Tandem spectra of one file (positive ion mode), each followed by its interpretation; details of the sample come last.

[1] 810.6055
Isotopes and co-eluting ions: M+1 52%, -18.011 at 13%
184.074 100 C5H15NO4P+
185.078 6
810.605 22 C46H85NO8P+ (precursor)
Result: phosphatidylcholine; PC 38:4; C46H84NO8P; [M+H]+. RT 10.8 min.

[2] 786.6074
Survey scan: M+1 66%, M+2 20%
184.075 100 C5H15NO4P+
185.077 9
786.606 32 C44H85NO8P+ (precursor)
Result: [M+H]+ of PC 36:2, C44H84NO8P (rule-based lipid annotation). RT 10.8 min.

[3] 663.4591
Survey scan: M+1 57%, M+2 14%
184.075 2
282.280 3
300.290 4
383.142 2 C22H24O4P+
439.206 15 C26H32O4P+
440.211 4
495.269 100 C30H40O4P+
496.273 31
497.278 5
523.475 3
551.333 71 C34H48O4P+
552.336 28
553.337 5
607.395 36 C38H56O4P+ loss of C4H8
608.398 13
609.406 4
646.615 2
663.457 11 C42H64O4P+ (precursor)
Result: Tris(2,4-di-tert-butylphenyl)phosphate, C42H63O4P, [M+H]+, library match (level 2). SMILES CC(C)(C)c1ccc(OP(=O)(Oc2ccc(C(C)(C)C)cc2C(C)(C)C)Oc2ccc(C(C)(C)C)cc2C(C)(C)C)c(C(C)(C)C)c1. Belongs to Organic phosphoric acids and derivatives. RT 10.8 min.

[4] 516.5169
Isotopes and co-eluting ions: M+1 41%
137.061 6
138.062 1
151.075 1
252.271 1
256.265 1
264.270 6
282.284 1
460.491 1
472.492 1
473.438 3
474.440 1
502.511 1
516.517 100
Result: Unassigned. RT 10.8 min.

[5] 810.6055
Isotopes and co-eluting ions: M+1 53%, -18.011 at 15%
184.074 100 C5H15NO4P+
185.077 7
264.269 2
630.627 2
792.675 2
810.606 22 C46H85NO8P+ (precursor)
Result: Fragments are those of a phosphatidylcholine. Mass fits PC 38:4, C46H84NO8P, as [M+H]+. RT 10.8 min.

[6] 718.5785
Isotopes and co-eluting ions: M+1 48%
184.074 100 C5H15NO4P+
185.078 6
299.260 14 C18H35O3+
300.264 2
313.273 4 C19H37O3+
577.523 37 C37H69O4+
578.526 17
579.531 5
718.581 14 C40H81NO7P+ (precursor)
Result: ether phosphatidylcholine; PC O-32:1; C40H80NO7P; [M+H]+. RT 10.9 min.

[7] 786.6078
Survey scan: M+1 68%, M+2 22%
184.075 100 C5H15NO4P+
185.077 10
786.606 32 C44H85NO8P+ (precursor)
Result: PC 36:2, C44H84NO8P, [M+H]+; phosphatidylcholine by its class-specific fragments. RT 10.9 min.

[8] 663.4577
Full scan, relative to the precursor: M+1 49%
104.106 2
115.087 2
177.055 6
184.072 3
265.257 4
280.263 2
282.280 6
300.292 5
379.332 5
383.143 3 C22H24O4P+
397.345 2
439.206 10 C26H32O4P+
440.208 5
483.421 2
495.270 100 C30H40O4P+
496.272 34
497.276 7
523.473 3
551.333 73 C34H48O4P+
552.336 26
553.340 5
607.393 40 C38H56O4P+ loss of C4H8
608.398 17
609.403 4
646.518 2
646.629 3
648.634 3
663.457 11 C42H64O4P+ (precursor)
Result: Putatively Tris(2,4-di-tert-butylphenyl)phosphate (C42H63O4P, [M+H]+): CC(C)(C)c1ccc(OP(=O)(Oc2ccc(C(C)(C)C)cc2C(C)(C)C)Oc2ccc(C(C)(C)C)cc2C(C)(C)C)c(C(C)(C)C)c1. Compound class: Organic acids and derivatives / Organic phosphoric acids and derivatives. RT 10.9 min.
